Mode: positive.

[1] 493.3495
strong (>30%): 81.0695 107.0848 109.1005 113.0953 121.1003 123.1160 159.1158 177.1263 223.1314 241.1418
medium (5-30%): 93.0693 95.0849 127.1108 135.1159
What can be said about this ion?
Composition C29H49O6+; not identified further. Estimated probability 1.00. tR 9.8 min.
Peak assignments: 241.1418: C13H21O4+; 223.1314: C13H19O3+; 177.1263: C12H17O+; 159.1158: C12H15+; 135.1159: C10H15+; 127.1108: C8H15O+; 123.1160: C9H15+; 121.1003: C9H13+; 113.0953: C7H13O+; 109.1005: C8H13+; 107.0848: C8H11+; 95.0849: C7H11+; 93.0693: C7H9+; 81.0695: C6H9+

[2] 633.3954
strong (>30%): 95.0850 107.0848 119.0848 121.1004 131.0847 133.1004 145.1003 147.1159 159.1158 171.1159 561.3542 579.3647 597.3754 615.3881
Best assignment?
Ion formula probably C36H57O9+. Estimated probability 0.83. tR 9.7 min.
Peak assignments: 597.3754: C36H53O7+ (loss of 2 H2O); 579.3647: C36H51O6+ (loss of 3 H2O); 561.3542: C36H49O5+ (loss of H8O4); 171.1159: C13H15+; 159.1158: C12H15+; 147.1159: C11H15+; 145.1003: C11H13+; 133.1004: C10H13+; 131.0847: C10H11+; 121.1004: C9H13+; 119.0848: C9H11+; 107.0848: C8H11+; 95.0850: C7H11+

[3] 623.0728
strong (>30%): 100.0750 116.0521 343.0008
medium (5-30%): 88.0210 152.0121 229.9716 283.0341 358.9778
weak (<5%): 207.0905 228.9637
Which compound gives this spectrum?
No confident match or formula. tR 9.7 min.

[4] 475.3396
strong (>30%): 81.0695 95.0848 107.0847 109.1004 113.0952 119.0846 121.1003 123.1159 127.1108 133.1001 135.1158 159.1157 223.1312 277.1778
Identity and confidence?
Composition C29H47O5+; not identified further. Estimated probability 0.98. tR 9.7 min.
Peak assignments: 277.1778: C17H25O3+; 223.1312: C13H19O3+; 159.1157: C12H15+; 135.1158: C10H15+; 133.1001: C10H13+; 127.1108: C8H15O+; 123.1159: C9H15+; 121.1003: C9H13+; 119.0846: C9H11+; 113.0952: C7H13O+; 109.1004: C8H13+; 107.0847: C8H11+; 95.0848: C7H11+; 81.0695: C6H9+

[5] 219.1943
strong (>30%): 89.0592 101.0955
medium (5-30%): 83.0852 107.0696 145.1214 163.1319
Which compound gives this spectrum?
Composition C12H27O3+; not identified further. Estimated probability 1.00. tR 9.7 min.
Peak assignments: 163.1319: C8H19O3+ (loss of C4H8); 145.1214: C8H17O2+ (loss of C4H10O); 107.0696: C4H11O3+; 101.0955: C6H13O+; 83.0852: C6H11+

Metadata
Source given for the study: environmental samples
Mass spectrometer: Q Exactive
Run details: material: sea spray aerosol; setting: BEAST 2018 mesocosm experiment; bloom: 3
Project: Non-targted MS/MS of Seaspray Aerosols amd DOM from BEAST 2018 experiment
Tags: DOM, Seaspray, Aerosol
